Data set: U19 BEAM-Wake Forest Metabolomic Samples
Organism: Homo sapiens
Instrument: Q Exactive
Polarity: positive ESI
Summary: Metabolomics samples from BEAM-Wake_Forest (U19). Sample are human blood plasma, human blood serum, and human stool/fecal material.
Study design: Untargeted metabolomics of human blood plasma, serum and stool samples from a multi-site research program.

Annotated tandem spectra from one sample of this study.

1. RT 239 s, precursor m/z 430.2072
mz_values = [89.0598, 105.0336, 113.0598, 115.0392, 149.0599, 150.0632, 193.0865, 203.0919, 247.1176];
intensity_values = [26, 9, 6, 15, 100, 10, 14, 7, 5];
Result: Ion C20H32NO9+, likely [M+NH4]+ of C20H28O9; structure open. Likely class: Benzene and substituted derivatives.
Fragment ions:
- 89.0598 C4H9O2+
- 105.0336 C7H5O+
- 113.0598 C6H9O2+
- 115.0392 C5H7O3+
- 149.0599 C9H9O2+
- 193.0865 C11H13O3+
- 203.0919 C9H15O5+
- 247.1176 C11H19O6+ loss of C9H13NO3
Ranked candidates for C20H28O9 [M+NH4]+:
- O=C(CCCC(=O)OCCOCCOC(=O)c1ccccc1)OCCOCCO (in silico) (0.12)
- something else (0.88)

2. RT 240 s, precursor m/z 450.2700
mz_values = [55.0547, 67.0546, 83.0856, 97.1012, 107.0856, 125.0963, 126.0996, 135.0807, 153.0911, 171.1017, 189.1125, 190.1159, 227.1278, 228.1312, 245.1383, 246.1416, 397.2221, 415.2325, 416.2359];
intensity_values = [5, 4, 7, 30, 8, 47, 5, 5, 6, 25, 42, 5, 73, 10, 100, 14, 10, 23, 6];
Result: Best ion formula, uncertain: C21H40NO9+.
Fragment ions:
- 55.0547 C4H7+
- 67.0546 C5H7+
- 83.0856 C6H11+
- 97.1012 C7H13+
- 107.0856 C8H11+
- 125.0963 C8H13O+
- 135.0807 C9H11O+
- 153.0911 C9H13O2+
- 171.1017 C9H15O3+
- 189.1125 C9H17O4+
- 227.1278 C12H19O4+
- 245.1383 C12H21O5+
- 397.2221 C21H33O7+ loss of 2 H2O + NH3
- 415.2325 C21H35O8+ loss of H2O + NH3

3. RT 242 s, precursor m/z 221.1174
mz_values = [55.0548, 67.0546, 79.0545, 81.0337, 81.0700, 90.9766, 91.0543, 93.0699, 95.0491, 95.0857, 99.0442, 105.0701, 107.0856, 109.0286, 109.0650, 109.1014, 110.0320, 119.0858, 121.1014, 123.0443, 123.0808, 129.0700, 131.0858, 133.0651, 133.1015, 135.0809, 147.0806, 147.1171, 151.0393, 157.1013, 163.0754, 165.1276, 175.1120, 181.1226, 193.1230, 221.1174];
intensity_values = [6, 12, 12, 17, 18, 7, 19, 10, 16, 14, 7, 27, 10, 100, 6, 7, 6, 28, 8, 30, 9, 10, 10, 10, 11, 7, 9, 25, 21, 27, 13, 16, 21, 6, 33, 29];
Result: Ion formula C13H17O3+; adduct and structure open.
Fragment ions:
- 55.0548 C4H7+ loss of C9H10O3
- 67.0546 C5H7+ loss of C8H10O3
- 79.0545 C6H7+ loss of C7H10O3
- 81.0337 C5H5O+ loss of C8H12O2
- 81.0700 C6H9+ loss of C7H8O3
- 91.0543 C7H7+ loss of C6H10O3
- 93.0699 C7H9+ loss of C6H8O3
- 95.0491 C6H7O+ loss of C7H10O2
- 95.0857 C7H11+ loss of C6H6O3
- 99.0442 C5H7O2+ loss of C8H10O
- 105.0701 C8H9+ loss of C5H8O3
- 107.0856 C8H11+ loss of C5H6O3
- 109.0286 C6H5O2+ loss of C7H12O
- 109.0650 C7H9O+ loss of C6H8O2
- 109.1014 C8H13+ loss of C5H4O3
- 119.0858 C9H11+ loss of C4H6O3
- 121.1014 C9H13+ loss of C4H4O3
- 123.0443 C7H7O2+ loss of C6H10O
- 123.0808 C8H11O+ loss of C5H6O2
- 129.0700 C10H9+ loss of C3H8O3
- 131.0858 C10H11+ loss of C3H6O3
- 133.0651 C9H9O+ loss of C4H8O2
- 133.1015 C10H13+ loss of C3H4O3
- 135.0809 C9H11O+ loss of C4H6O2
- 147.0806 C10H11O+ loss of C3H6O2
- 147.1171 C11H15+ loss of C2H2O3
- 151.0393 C8H7O3+ loss of C5H10
- 157.1013 C12H13+ loss of CH2O2 + H2O
- 163.0754 C10H11O2+ loss of C3H6O
- 165.1276 C11H17O+ loss of C2O2
- 175.1120 C12H15O+ loss of CH2O2
- 193.1230 C12H17O2+ loss of CO
- 221.1174 C13H17O3+ (precursor)
Ranked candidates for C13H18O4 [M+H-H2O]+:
- 8-(5-formylfuran-2-yl)octanoic acid, O=Cc1ccc(CCCCCCCC(=O)O)o1 (0.37)
- something else (0.63)

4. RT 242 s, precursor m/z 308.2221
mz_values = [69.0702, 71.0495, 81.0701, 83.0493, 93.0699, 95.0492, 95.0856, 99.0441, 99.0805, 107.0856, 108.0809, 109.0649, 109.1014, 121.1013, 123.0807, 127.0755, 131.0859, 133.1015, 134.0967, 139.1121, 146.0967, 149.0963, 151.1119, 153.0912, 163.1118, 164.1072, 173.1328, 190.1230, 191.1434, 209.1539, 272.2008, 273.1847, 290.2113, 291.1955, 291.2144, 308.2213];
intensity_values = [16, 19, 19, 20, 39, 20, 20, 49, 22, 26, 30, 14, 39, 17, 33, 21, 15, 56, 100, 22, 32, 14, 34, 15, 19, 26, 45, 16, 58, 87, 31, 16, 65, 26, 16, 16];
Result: Ion formula C18H30NO3+; adduct and structure open.
Fragment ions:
- 69.0702 C5H9+
- 71.0495 C4H7O+
- 81.0701 C6H9+
- 83.0493 C5H7O+
- 93.0699 C7H9+
- 95.0492 C6H7O+
- 95.0856 C7H11+
- 99.0441 C5H7O2+
- 99.0805 C6H11O+
- 107.0856 C8H11+
- 108.0809 C7H10N+
- 109.0649 C7H9O+ loss of C11H21NO2
- 109.1014 C8H13+ loss of C10H17NO3
- 121.1013 C9H13+ loss of C9H17NO3
- 123.0807 C8H11O+ loss of C10H19NO2
- 127.0755 C7H11O2+ loss of C11H19NO
- 131.0859 C10H11+ loss of C8H19NO3
- 133.1015 C10H13+ loss of C8H17NO3
- 134.0967 C9H12N+ loss of C9H18O3
- 139.1121 C9H15O+ loss of C9H15NO2
- 146.0967 C10H12N+ loss of C8H18O3
- 149.0963 C10H13O+ loss of C8H17NO2
- 151.1119 C10H15O+ loss of C8H15NO2
- 153.0912 C9H13O2+ loss of C9H17NO
- 163.1118 C11H15O+ loss of C7H15NO2
- 164.1072 C10H14NO+ loss of C8H16O2
- 173.1328 C13H17+ loss of C5H13NO3
- 190.1230 C12H16NO+ loss of C6H14O2
- 191.1434 C13H19O+ loss of C5H11NO2
- 209.1539 C13H21O2+ loss of C5H9NO
- 272.2008 C18H26NO+ loss of 2 H2O
- 273.1847 C18H25O2+ loss of H2O + NH3
- 290.2113 C18H28NO2+ loss of H2O
- 291.1955 C18H27O3+ loss of NH3
- 308.2213 C18H30NO3+ (precursor)

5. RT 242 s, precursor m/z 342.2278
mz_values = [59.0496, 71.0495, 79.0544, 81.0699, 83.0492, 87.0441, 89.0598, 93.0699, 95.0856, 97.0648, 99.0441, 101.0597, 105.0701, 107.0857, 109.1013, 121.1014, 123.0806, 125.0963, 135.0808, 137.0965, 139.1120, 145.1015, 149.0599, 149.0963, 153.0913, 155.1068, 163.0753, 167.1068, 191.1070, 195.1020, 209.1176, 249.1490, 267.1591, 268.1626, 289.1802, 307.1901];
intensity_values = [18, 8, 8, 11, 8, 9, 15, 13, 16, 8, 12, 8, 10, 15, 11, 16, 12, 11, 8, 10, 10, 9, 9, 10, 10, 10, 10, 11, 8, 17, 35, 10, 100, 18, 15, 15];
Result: Ion C18H32NO5+, likely [M+NH4]+ of C18H28O5; structure open.
Fragment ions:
- 59.0496 C3H7O+
- 71.0495 C4H7O+
- 79.0544 C6H7+
- 81.0699 C6H9+
- 83.0492 C5H7O+
- 87.0441 C4H7O2+
- 93.0699 C7H9+
- 95.0856 C7H11+
- 97.0648 C6H9O+
- 99.0441 C5H7O2+
- 101.0597 C5H9O2+
- 105.0701 C8H9+
- 107.0857 C8H11+
- 109.1013 C8H13+
- 121.1014 C9H13+
- 123.0806 C8H11O+
- 125.0963 C8H13O+
- 135.0808 C9H11O+
- 137.0965 C9H13O+
- 139.1120 C9H15O+
- 145.1015 C11H13+ loss of C7H19NO5
- 149.0599 C9H9O2+ loss of C9H23NO3
- 149.0963 C10H13O+ loss of C8H19NO4
- 153.0913 C9H13O2+ loss of C9H19NO3
- 155.1068 C9H15O2+ loss of C9H17NO3
- 163.0753 C10H11O2+ loss of C8H21NO3
- 167.1068 C10H15O2+ loss of C8H17NO3
- 195.1020 C11H15O3+ loss of C7H17NO2
- 209.1176 C12H17O3+ loss of C6H15NO2
- 249.1490 C15H21O3+ loss of C3H11NO2
- 267.1591 C15H23O4+ loss of C3H9NO
- 289.1802 C18H25O3+ loss of 2 H2O + NH3
- 307.1901 C18H27O4+ loss of H2O + NH3

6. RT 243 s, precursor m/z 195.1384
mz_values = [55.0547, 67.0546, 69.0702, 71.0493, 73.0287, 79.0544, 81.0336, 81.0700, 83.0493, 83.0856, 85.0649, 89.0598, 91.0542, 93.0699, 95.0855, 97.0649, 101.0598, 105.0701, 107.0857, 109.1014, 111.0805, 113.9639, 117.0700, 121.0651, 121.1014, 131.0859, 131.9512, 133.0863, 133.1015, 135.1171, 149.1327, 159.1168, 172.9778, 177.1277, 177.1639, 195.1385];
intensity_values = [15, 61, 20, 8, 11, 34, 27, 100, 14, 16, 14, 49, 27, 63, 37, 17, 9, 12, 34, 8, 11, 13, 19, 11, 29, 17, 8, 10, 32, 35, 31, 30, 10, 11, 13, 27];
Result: Ion formula C12H19O2+; adduct and structure open.
Fragment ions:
- 55.0547 C4H7+ loss of C8H12O2
- 67.0546 C5H7+ loss of C7H12O2
- 69.0702 C5H9+ loss of C7H10O2
- 71.0493 C4H7O+ loss of C8H12O
- 73.0287 C3H5O2+ loss of C9H14
- 79.0544 C6H7+ loss of C6H12O2
- 81.0336 C5H5O+ loss of C7H14O
- 81.0700 C6H9+ loss of C6H10O2
- 83.0493 C5H7O+ loss of C7H12O
- 83.0856 C6H11+ loss of C6H8O2
- 85.0649 C5H9O+ loss of C7H10O
- 91.0542 C7H7+ loss of C5H12O2
- 93.0699 C7H9+ loss of C5H10O2
- 95.0855 C7H11+ loss of C5H8O2
- 97.0649 C6H9O+ loss of C6H10O
- 101.0598 C5H9O2+ loss of C7H10
- 105.0701 C8H9+ loss of C4H10O2
- 107.0857 C8H11+ loss of C4H8O2
- 109.1014 C8H13+ loss of C4H6O2
- 111.0805 C7H11O+ loss of C5H8O
- 117.0700 C9H9+ loss of C3H10O2
- 121.0651 C8H9O+ loss of C4H10O
- 121.1014 C9H13+ loss of C3H6O2
- 131.0859 C10H11+ loss of C2H8O2
- 133.1015 C10H13+ loss of C2H6O2
- 135.1171 C10H15+ loss of C2H4O2
- 149.1327 C11H17+ loss of CH2O2
- 159.1168 C12H15+ loss of 2 H2O
- 177.1277 C12H17O+ loss of H2O
- 195.1385 C12H19O2+ (precursor)

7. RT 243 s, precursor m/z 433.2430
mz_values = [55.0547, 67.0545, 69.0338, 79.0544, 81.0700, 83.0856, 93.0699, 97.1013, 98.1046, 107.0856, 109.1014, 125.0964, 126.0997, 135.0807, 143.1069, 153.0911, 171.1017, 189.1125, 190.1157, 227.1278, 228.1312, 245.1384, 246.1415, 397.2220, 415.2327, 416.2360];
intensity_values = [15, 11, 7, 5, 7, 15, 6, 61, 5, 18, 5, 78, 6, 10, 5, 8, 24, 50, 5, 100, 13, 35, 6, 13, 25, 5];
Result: Best ion formula, uncertain: C21H37O9+.
Fragment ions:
- 55.0547 C4H7+
- 67.0545 C5H7+
- 69.0338 C4H5O+
- 79.0544 C6H7+
- 81.0700 C6H9+
- 83.0856 C6H11+
- 93.0699 C7H9+
- 97.1013 C7H13+
- 107.0856 C8H11+
- 109.1014 C8H13+
- 125.0964 C8H13O+
- 135.0807 C9H11O+
- 143.1069 C8H15O2+
- 153.0911 C9H13O2+
- 171.1017 C9H15O3+
- 189.1125 C9H17O4+
- 227.1278 C12H19O4+
- 245.1384 C12H21O5+ loss of C9H16O4
- 397.2220 C21H33O7+ loss of 2 H2O
- 415.2327 C21H35O8+ loss of H2O

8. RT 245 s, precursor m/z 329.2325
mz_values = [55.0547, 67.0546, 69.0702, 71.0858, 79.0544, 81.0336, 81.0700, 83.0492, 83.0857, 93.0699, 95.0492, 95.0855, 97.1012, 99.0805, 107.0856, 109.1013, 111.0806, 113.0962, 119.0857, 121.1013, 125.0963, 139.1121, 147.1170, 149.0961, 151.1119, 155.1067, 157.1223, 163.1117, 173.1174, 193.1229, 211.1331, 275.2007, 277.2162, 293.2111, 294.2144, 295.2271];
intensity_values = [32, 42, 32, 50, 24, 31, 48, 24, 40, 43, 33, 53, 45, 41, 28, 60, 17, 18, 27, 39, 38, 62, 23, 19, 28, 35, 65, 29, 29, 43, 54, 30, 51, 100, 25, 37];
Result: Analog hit: FA 18:3;O | [M+H]+ | delta +34.0055 | +H2O2. Formula C18H32O5, [M+H]+. The formula is firmer than the structure.
Fragment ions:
- 55.0547 C4H7+
- 67.0546 C5H7+
- 69.0702 C5H9+
- 71.0858 C5H11+
- 79.0544 C6H7+
- 81.0336 C5H5O+
- 81.0700 C6H9+
- 83.0492 C5H7O+
- 83.0857 C6H11+
- 93.0699 C7H9+
- 95.0492 C6H7O+
- 95.0855 C7H11+
- 97.1012 C7H13+
- 99.0805 C6H11O+
- 107.0856 C8H11+
- 109.1013 C8H13+
- 113.0962 C7H13O+
- 119.0857 C9H11+
- 121.1013 C9H13+
- 125.0963 C8H13O+
- 147.1170 C11H15+ loss of C7H18O5
- 151.1119 C10H15O+ loss of C8H18O4
- 155.1067 C9H15O2+ loss of C9H18O3
- 157.1223 C9H17O2+ loss of C9H16O3
- 163.1117 C11H15O+ loss of C7H18O4
